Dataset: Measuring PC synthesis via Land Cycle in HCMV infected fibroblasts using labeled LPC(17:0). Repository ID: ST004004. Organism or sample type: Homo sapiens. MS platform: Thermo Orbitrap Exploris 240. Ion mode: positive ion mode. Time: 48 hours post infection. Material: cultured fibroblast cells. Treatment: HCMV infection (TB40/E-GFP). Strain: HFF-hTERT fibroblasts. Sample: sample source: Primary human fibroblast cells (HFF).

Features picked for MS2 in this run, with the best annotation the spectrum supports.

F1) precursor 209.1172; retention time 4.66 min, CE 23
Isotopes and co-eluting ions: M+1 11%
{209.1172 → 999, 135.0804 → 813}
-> Composition C12H17O3+; not identified further. (p = 0.99)

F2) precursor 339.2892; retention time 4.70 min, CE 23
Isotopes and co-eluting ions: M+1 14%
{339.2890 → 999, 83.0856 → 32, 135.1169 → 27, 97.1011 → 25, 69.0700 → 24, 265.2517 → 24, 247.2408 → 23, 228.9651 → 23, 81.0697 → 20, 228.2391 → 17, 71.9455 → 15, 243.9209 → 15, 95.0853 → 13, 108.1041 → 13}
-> Main product ions: 135.1169 C10H15+, 97.1011 C7H13+, 83.0856 C6H11+. Composition C21H39O3+; not identified further. (p = 0.98).
Structure candidates for C21H38O3 [M+H]+, most likely first: Glycidyl oleate, CCCCCCCCC=CCCCCCCCC(=O)OCC1CO1: 0.21 | something else: 0.79

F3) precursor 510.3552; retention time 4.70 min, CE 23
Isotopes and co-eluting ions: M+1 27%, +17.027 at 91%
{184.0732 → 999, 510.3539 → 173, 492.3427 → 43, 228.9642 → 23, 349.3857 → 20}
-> Composition C25H53NO7P+; not identified further. (p = 0.99)

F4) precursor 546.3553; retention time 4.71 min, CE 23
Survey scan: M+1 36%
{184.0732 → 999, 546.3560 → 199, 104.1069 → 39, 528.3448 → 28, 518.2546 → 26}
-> Level 3: LPC 20:3 | C28H52NO7P | [M+H]+. Double-bond position and branching are not determined.

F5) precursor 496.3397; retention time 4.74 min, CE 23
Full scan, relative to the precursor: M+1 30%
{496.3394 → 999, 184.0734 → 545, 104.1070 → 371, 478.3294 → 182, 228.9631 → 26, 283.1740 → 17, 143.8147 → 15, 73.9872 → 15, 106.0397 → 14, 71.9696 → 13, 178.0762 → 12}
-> Fragment formulas: 184.0734 C5H15NO4P+, 104.1070 C5H14NO+. [M+H]+ of LPC 16:0, C24H50NO7P (rule-based lipid annotation). The spectrum gives chain length, not branching or attachment site.

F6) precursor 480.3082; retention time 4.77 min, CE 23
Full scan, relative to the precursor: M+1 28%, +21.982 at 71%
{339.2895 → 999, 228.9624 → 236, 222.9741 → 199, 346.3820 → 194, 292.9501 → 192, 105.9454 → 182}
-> lysophosphatidylethanolamine; LPE 18:1; C23H46NO7P; [M+H]+. Double-bond position and branching are not determined.

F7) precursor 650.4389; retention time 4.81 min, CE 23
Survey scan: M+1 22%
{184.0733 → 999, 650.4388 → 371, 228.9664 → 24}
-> Lipid PC 25:1;O (C33H64NO9P, [M+H]+); chains and positions are not fixed. (p = 0.98)

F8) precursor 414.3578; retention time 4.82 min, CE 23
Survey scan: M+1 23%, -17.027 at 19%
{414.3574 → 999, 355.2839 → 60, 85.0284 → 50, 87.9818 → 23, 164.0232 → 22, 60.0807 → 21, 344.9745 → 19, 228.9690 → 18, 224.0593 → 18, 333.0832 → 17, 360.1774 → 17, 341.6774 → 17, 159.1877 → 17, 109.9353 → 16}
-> Main product ions: 355.2839 C21H39O4+, 85.0284 C4H5O2+, 60.0807 C3H10N+. acylcarnitine; CAR 17:0; C24H47NO4; [M+H]+. Branching and the place of the chain on the backbone are not determined.

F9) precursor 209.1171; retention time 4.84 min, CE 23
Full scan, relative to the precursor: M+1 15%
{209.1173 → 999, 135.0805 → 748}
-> Composition C12H17O3+; not identified further. (p = 0.99).
Structure candidates for C12H16O3 [M+H]+, most likely first: ethyl 2-(4-methoxyphenyl)propanoate, CCOC(=O)C(C)c1ccc(OC)cc1: 0.10 | something else: 0.90

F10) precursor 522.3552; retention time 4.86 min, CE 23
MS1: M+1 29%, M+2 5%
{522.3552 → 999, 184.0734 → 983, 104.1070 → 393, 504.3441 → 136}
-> Assigned ions: 504.3441 C26H51NO6P+, 184.0734 C5H15NO4P+, 104.1070 C5H14NO+. Lipid: LPC 18:1 (C26H52NO7P, [M+H]+).

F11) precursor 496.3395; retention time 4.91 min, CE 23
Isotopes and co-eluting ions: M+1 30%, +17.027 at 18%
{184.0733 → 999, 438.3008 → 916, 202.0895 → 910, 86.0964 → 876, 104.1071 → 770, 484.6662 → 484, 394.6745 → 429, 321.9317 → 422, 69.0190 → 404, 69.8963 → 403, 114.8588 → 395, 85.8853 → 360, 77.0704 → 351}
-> Assigned ions: 184.0733 C5H15NO4P+, 104.1071 C5H14NO+, 86.0964 C5H12N+. Lipid: LPC 16:0 (C24H50NO7P, [M+H]+).

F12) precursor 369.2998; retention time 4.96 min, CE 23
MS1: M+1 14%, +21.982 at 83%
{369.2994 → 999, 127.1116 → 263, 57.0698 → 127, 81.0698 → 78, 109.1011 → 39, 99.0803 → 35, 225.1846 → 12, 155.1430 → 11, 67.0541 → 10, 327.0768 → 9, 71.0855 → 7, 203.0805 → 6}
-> Peaks explained: 225.1846 C14H25O2+, 127.1116 C8H15O+, 109.1011 C8H13+, 99.0803 C6H11O+, 81.0698 C6H9+, 57.0698 C4H9+. Composition C22H41O4+; not identified further. Likely class: Fatty Acyls. (p = 1.00)

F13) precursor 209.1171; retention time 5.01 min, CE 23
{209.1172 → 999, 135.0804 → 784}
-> Composition C12H17O3+; not identified further. (p = 0.97)

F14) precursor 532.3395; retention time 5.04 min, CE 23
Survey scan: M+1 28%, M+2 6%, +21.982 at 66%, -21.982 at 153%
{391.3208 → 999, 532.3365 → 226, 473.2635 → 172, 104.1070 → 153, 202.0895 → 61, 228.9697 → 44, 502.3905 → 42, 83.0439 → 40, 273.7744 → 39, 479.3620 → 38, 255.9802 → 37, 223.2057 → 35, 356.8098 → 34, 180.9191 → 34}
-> [M+H]+ of LPE 22:3, C27H50NO7P (rule-based lipid annotation).

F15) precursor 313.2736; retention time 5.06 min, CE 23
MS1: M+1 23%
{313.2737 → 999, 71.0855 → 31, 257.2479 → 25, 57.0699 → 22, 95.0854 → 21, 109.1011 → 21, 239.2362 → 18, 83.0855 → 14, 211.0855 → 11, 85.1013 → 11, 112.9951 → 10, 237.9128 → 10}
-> Assigned ions: 257.2479 C16H33O2+, 71.0855 C5H11+. Composition C19H37O3+; not identified further. Likely class: Glycerolipids. (p = 1.00)

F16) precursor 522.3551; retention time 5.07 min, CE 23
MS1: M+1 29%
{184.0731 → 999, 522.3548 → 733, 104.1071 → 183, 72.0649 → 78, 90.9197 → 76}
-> Composition C26H53NO7P+; not identified further. Likely class: Glycerophospholipids. (p = 1.00)

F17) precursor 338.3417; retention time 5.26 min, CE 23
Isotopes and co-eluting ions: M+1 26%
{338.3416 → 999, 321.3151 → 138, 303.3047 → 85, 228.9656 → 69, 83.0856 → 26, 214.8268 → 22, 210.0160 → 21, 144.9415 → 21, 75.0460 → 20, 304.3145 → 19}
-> Peaks explained: 321.3151 C22H41O+, 303.3047 C22H39+, 83.0856 C6H11+. Composition C22H44NO+; not identified further. (p = 0.99)

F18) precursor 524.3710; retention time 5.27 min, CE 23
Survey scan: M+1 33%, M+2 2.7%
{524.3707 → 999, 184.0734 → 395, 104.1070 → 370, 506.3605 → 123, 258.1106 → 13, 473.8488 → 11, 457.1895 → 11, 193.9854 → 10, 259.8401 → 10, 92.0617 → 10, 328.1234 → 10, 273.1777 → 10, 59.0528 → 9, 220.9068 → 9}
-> Peaks explained: 184.0734 C5H15NO4P+, 104.1070 C5H14NO+. lysophosphatidylcholine; LPC 18:0; C26H54NO7P; [M+H]+. The spectrum gives chain length, not branching or attachment site.

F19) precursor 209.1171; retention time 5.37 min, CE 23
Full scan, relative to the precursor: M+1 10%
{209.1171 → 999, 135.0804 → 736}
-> Composition C12H17O3+; not identified further. (p = 0.99)

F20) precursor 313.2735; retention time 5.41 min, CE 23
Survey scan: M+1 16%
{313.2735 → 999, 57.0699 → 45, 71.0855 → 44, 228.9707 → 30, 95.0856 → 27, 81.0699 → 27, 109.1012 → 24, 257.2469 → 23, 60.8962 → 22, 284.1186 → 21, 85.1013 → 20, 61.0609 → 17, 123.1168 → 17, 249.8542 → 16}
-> Fragments: 71.0855 C5H11+, 57.0699 C4H9+. Composition C19H37O3+; not identified further. (p = 0.98)

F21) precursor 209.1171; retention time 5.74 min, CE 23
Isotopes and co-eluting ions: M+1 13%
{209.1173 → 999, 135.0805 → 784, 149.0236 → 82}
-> Composition C12H17O3+; not identified further. (p = 0.99)

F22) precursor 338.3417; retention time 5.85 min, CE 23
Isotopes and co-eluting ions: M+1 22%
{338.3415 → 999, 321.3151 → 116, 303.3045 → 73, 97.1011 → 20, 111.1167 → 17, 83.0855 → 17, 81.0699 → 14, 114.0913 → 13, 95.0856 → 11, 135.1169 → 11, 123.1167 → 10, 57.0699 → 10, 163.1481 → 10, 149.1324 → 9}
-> Fragments: 321.3151 C22H41O+, 303.3045 C22H39+, 97.1011 C7H13+. Ion C22H44NO+, likely [M+H]+ of C22H43NO; structure open. Likely class: Fatty Acyls. (p = 1.00)

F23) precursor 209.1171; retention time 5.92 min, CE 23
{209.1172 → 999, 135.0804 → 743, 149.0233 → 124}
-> Composition C12H17O3+; not identified further. (p = 0.99)

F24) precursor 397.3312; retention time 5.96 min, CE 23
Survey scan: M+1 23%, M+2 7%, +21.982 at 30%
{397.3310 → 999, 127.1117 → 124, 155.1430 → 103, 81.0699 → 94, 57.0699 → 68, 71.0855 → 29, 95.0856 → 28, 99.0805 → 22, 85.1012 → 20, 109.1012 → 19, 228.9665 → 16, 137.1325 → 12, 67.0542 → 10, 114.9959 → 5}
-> Peaks explained: 155.1430 C10H19O+, 127.1117 C8H15O+. Composition C24H45O4+; not identified further. Likely class: Fatty Acyls. (p = 0.99)

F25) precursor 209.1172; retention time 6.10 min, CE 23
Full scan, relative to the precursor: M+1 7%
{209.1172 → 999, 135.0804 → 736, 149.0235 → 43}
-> Composition C12H17O3+; not identified further. (p = 0.99)

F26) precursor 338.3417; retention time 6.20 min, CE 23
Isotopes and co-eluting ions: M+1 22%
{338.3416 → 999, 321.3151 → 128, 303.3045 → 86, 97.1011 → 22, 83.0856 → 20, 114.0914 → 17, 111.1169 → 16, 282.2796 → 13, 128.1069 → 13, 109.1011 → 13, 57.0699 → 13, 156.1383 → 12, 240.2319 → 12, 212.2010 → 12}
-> Main product ions: 321.3151 C22H41O+, 303.3045 C22H39+, 114.0914 C6H12NO+, 111.1169 C8H15+, 97.1011 C7H13+, 83.0856 C6H11+. Ion C22H44NO+, likely [M+H]+ of C22H43NO; structure open. Likely class: Fatty Acyls. (p = 1.00)

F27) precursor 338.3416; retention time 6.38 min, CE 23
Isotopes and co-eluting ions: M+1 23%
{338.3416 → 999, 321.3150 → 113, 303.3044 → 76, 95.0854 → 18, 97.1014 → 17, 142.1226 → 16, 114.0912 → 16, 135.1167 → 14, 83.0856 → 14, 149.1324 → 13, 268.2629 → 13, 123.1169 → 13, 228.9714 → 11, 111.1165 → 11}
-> Peaks explained: 321.3150 C22H41O+, 303.3044 C22H39+, 95.0854 C7H11+. Ion C22H44NO+, likely [M+H]+ of C22H43NO; structure open. Likely class: Fatty Acyls. (p = 0.96)

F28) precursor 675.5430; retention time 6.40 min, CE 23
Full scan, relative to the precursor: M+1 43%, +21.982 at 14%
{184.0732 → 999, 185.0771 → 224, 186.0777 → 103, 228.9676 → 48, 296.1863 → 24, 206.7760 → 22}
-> Level 3: SM 32:1;O2 | C37H75N2O6P | [M+H]+.

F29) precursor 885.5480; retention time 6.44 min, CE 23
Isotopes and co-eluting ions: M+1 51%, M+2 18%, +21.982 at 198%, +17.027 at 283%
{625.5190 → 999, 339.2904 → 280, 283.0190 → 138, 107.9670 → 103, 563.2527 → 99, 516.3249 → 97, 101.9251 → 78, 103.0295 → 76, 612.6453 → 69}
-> Lipid PI 38:5 (C47H81O13P, [M+H]+); chains and positions are not fixed. This ion alone may not settle the call. (p = 0.91)

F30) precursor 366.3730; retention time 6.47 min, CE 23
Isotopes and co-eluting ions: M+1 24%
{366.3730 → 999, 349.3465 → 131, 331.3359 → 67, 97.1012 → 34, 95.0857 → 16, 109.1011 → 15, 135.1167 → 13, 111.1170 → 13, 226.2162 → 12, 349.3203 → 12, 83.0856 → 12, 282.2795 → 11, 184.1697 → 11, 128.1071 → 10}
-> Main product ions: 349.3465 C24H45O+, 331.3359 C24H43+, 97.1012 C7H13+, 95.0857 C7H11+. Composition C24H48NO+; not identified further. (p = 1.00)
